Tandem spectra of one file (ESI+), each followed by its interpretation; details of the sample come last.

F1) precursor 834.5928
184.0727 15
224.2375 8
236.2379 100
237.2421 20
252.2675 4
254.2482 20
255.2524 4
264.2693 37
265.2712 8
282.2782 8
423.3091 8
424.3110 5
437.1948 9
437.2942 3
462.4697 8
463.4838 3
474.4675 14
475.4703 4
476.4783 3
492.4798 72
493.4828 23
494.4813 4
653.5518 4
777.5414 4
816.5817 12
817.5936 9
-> C44H84NO13+; most likely C44H83NO13 as [M+H]+. No structure assigned. Class: Sphingolipids. (p = 0.98). RT 573 s.
Assigned peaks: 184.0727 C9H12O4+•; 224.2375 C15H30N+; 236.2379 C16H30N+; 254.2482 C16H32NO+; 264.2693 C18H34N+; 474.4675 C32H60NO+; 816.5817 C44H82NO12+ loss of H2O

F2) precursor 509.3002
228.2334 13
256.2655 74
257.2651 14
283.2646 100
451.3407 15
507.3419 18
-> Unknown. RT 603 s.

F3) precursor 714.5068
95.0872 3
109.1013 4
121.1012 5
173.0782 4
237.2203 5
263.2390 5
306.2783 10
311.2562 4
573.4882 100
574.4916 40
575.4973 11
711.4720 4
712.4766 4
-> Level 3: PE 34:3 | C39H72NO8P | [M+H]+. RT 632 s.
Assigned peaks: 109.1013 C8H13+; 121.1012 C9H13+; 573.4882 C37H65O4+

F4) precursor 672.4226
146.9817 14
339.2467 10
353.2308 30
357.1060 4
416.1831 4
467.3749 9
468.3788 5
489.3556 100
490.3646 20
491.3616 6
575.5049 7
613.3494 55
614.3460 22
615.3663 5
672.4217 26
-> Lipid PC 25:1;O (C33H64NO9P, [M+Na]+); chains and positions are not fixed. (p = 0.95). RT 484 s.
Assigned peaks: 146.9817 C2H5NaO4P+; 353.2308 C18H34NaO5+; 467.3749 C28H51O5+; 489.3556 C28H50NaO5+; 613.3494 C30H55NaO9P+ loss of C3H9N; 672.4217 C33H64NNaO9P+ precursor

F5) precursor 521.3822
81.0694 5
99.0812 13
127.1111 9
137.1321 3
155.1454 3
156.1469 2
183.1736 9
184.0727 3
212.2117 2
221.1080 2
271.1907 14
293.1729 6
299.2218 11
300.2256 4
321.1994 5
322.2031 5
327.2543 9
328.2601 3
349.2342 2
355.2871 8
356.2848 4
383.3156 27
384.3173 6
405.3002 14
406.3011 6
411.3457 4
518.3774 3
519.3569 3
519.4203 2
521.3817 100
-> C29H54NaO6+; most likely C29H54O6 as [M+Na]+. No structure assigned. (p = 0.96). RT 650 s.
Assigned peaks: 81.0694 C6H9+; 99.0812 C6H11O+; 127.1111 C8H15O+; 137.1321 C10H17+; 183.1736 C12H23O+; 184.0727 C9H12O4+•; 271.1907 C15H27O4+; 293.1729 C15H26NaO4+; 299.2218 C17H31O4+; 327.2543 C19H35O4+; 349.2342 C19H34NaO4+; 383.3156 C23H43O4+; 411.3457 C23H48NaO4+; 521.3817 C29H54NaO6+ precursor

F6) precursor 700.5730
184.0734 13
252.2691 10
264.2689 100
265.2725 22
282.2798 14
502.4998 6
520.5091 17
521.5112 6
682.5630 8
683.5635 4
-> Level 3: HexCer 18:1;O2/16:0 | C40H77NO8 | [M+H]+. RT 625 s.
Assigned peaks: 252.2691 C17H34N+; 264.2689 C18H34N+; 282.2798 C18H36NO+; 502.4998 C34H64NO+; 520.5091 C34H66NO2+; 682.5630 C40H76NO7+ loss of H2O

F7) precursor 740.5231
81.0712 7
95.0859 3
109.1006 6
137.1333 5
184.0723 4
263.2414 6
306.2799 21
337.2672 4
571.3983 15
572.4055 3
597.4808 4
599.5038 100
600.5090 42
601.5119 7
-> Level 3: PE 36:4 | C41H74NO8P | [M+H]+. RT 642 s.
Assigned peaks: 109.1006 C8H13+; 137.1333 C10H17+; 306.2799 C20H36NO+; 571.3983 C31H58NO6P+•; 599.5038 C39H67O4+

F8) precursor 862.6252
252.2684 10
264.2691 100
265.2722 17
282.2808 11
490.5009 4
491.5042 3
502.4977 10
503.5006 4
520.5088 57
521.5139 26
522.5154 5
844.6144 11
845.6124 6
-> C46H87NO13, seen as [M+H]+: Hex2Cer 18:1;O2/16:0. RT 601 s.
Assigned peaks: 252.2684 C17H34N+; 264.2691 C18H34N+; 502.4977 C34H64NO+; 520.5088 C34H66NO2+; 844.6144 C46H86NO12+ loss of H2O

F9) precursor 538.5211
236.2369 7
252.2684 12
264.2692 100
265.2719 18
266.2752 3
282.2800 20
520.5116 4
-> Head-group and chain ions give ceramide: Cer 18:1;O2/16:0, C34H67NO3, [M+H]+. RT 683 s.
Assigned peaks: 236.2369 C16H30N+; 252.2684 C17H34N+; 264.2692 C18H34N+; 282.2800 C18H36NO+

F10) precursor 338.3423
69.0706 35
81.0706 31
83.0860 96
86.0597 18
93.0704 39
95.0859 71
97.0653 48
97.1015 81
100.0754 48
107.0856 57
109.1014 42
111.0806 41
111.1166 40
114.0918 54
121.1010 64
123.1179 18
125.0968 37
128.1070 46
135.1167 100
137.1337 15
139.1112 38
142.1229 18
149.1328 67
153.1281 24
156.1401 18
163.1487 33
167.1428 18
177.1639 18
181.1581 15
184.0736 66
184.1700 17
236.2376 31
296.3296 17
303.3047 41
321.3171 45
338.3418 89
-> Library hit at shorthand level: FA 22:1 amide | C22H43NO | [M+H]+. RT 586 s.
Assigned peaks: 69.0706 C5H9+; 81.0706 C6H9+; 83.0860 C6H11+; 86.0597 C4H8NO+; 93.0704 C7H9+; 95.0859 C7H11+; 97.0653 C6H9O+; 97.1015 C7H13+; 100.0754 C5H10NO+; 107.0856 C8H11+; 109.1014 C8H13+; 111.0806 C7H11O+; 111.1166 C8H15+; 114.0918 C6H12NO+; 121.1010 C9H13+; 123.1179 C9H15+; 125.0968 C8H13O+; 128.1070 C7H14NO+; 135.1167 C10H15+; 139.1112 C9H15O+; 142.1229 C8H16NO+; 149.1328 C11H17+; 153.1281 C10H17O+; 163.1487 C12H19+; 167.1428 C11H19O+; 177.1639 C13H21+; 181.1581 C12H21O+; 184.1700 C11H22NO+; 303.3047 C22H39+ loss of H2O + NH3; 338.3418 C22H44NO+ precursor

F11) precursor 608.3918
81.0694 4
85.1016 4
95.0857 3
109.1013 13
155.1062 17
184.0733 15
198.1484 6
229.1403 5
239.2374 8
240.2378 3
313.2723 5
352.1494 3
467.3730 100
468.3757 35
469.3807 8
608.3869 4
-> Ion formula C30H59NO9P+; adduct and structure open. Class: Glycerophospholipids. (p = 1.00). RT 482 s.
Assigned peaks: 81.0694 C6H9+; 85.1016 C6H13+; 109.1013 C8H13+; 155.1062 C9H15O2+; 184.0733 C5H15NO4P+; 198.1484 C11H20NO2+; 239.2374 C16H31O+; 467.3730 C28H51O5+; 608.3869 C30H59NO9P+ precursor

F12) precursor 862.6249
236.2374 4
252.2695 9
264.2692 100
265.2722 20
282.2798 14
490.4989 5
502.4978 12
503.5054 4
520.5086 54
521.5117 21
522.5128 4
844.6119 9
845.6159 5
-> C46H87NO13, seen as [M+H]+: Hex2Cer 18:1;O2/16:0. RT 605 s.
Assigned peaks: 252.2695 C17H34N+; 264.2692 C18H34N+; 282.2798 C18H36NO+; 490.4989 C33H64NO+; 502.4978 C34H64NO+; 520.5086 C34H66NO2+

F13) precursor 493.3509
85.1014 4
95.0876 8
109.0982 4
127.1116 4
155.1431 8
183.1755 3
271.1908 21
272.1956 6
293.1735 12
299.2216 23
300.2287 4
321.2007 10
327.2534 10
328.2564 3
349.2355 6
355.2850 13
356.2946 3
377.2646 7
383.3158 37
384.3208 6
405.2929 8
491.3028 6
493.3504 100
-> C27H50NaO6+; most likely C27H50O6 as [M+Na]+. No structure assigned. Class: Glycerolipids. (p = 0.98). RT 624 s.
Assigned peaks: 85.1014 C6H13+; 127.1116 C8H15O+; 155.1431 C10H19O+; 183.1755 C12H23O+; 271.1908 C15H27O4+; 293.1735 C15H26NaO4+; 299.2216 C17H31O4+; 327.2534 C19H35O4+; 349.2355 C19H34NaO4+; 355.2850 C21H39O4+; 383.3158 C23H43O4+; 493.3504 C27H50NaO6+ precursor

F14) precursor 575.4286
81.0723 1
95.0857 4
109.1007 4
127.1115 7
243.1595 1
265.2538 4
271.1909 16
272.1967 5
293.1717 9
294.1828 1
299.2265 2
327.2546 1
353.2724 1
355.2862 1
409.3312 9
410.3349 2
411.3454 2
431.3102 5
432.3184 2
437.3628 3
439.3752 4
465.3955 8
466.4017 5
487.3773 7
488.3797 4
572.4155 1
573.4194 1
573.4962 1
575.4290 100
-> C33H60NaO6+; most likely C33H60O6 as [M+Na]+. No structure assigned. (p = 0.97). RT 682 s.
Assigned peaks: 95.0857 C7H11+; 109.1007 C8H13+; 127.1115 C8H15O+; 243.1595 C13H23O4+; 265.2538 C18H33O+; 271.1909 C15H27O4+; 293.1717 C15H26NaO4+; 409.3312 C25H45O4+; 411.3454 C23H48NaO4+; 437.3628 C27H49O4+; 439.3752 C25H52NaO4+; 465.3955 C29H53O4+; 575.4290 C33H60NaO6+ precursor

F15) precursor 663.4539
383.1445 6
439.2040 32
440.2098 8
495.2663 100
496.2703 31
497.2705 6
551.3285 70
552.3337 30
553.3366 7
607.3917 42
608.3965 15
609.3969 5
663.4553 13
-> [M+H]+ of Tris(2,4-di-tert-butylphenyl)phosphate (C42H63O4P); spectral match. CC(C)(C)c1ccc(OP(=O)(Oc2ccc(C(C)(C)C)cc2C(C)(C)C)Oc2ccc(C(C)(C)C)cc2C(C)(C)C)c(C(C)(C)C)c1. RT 712 s.
Assigned peaks: 439.2040 C26H32O4P+; 495.2663 C30H40O4P+; 551.3285 C34H48O4P+; 607.3917 C38H56O4P+ loss of C4H8; 663.4553 C42H64O4P+ precursor

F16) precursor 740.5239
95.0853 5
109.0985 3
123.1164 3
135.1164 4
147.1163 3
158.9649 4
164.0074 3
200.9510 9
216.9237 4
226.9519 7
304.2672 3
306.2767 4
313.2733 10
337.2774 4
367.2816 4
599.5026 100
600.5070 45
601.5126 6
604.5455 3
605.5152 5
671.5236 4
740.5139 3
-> PE 36:4, C41H74NO8P, [M+H]+; phosphatidylethanolamine by its class-specific fragments. RT 789 s.
Assigned peaks: 95.0853 C7H11+; 135.1164 C10H15+; 313.2733 C19H37O3+; 599.5026 C39H67O4+; 605.5152 C38H69O5+

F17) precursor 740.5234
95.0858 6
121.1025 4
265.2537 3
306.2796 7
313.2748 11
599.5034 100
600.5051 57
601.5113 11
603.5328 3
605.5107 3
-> Fragments are those of a phosphatidylethanolamine. Mass fits PE 36:4, C41H74NO8P, as [M+H]+. RT 788 s.
Assigned peaks: 95.0858 C7H11+; 306.2796 C20H36NO+; 313.2748 C19H37O3+; 599.5034 C39H67O4+

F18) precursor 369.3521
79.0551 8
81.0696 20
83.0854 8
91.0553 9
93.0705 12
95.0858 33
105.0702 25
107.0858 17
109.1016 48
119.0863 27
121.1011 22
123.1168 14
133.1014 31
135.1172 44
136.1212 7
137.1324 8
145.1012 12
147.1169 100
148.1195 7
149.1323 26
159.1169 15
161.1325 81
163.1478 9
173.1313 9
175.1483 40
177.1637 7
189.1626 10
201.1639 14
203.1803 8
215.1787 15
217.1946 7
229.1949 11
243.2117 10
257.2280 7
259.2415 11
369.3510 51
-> Ion formula C27H45+; adduct and structure open. (p = 1.00). RT 664 s.
Assigned peaks: 79.0551 C6H7+; 81.0696 C6H9+; 83.0854 C6H11+; 91.0553 C7H7+; 93.0705 C7H9+; 95.0858 C7H11+; 105.0702 C8H9+; 107.0858 C8H11+; 109.1016 C8H13+; 119.0863 C9H11+; 121.1011 C9H13+; 123.1168 C9H15+; 133.1014 C10H13+; 135.1172 C10H15+; 137.1324 C10H17+; 145.1012 C11H13+; 147.1169 C11H15+; 149.1323 C11H17+; 159.1169 C12H15+; 161.1325 C12H17+; 163.1478 C12H19+; 175.1483 C13H19+; 177.1637 C13H21+; 201.1639 C15H21+; 203.1803 C15H23+; 215.1787 C16H23+; 217.1946 C16H25+; 229.1949 C17H25+; 243.2117 C18H27+; 259.2415 C19H31+; 369.3510 C27H45+ precursor

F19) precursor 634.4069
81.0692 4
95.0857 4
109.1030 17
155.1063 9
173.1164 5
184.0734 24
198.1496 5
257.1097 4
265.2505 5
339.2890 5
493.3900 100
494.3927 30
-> Ion formula C32H61NO9P+; adduct and structure open. Class: Glycerophospholipids. (p = 0.98). RT 491 s.
Assigned peaks: 81.0692 C6H9+; 95.0857 C7H11+; 155.1063 C9H15O2+; 184.0734 C5H15NO4P+; 198.1496 C11H20NO2+; 339.2890 C21H39O3+; 493.3900 C30H53O5+

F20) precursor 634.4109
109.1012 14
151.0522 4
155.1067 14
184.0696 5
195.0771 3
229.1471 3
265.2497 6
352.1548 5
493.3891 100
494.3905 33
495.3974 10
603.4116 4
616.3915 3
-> Ion formula C32H61NO9P+; adduct and structure open. (p = 0.98). RT 486 s.
Assigned peaks: 109.1012 C8H13+; 151.0522 C5H12O3P+; 155.1067 C9H15O2+; 493.3891 C30H53O5+; 495.3974 C30H56O3P+

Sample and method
Source given for the study: food metagenome
Instrument: maXis
Method: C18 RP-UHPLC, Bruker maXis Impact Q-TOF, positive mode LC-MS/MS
Extract: ethanol
Material: food and beverage
Project: Global Foodomics dataset 3500
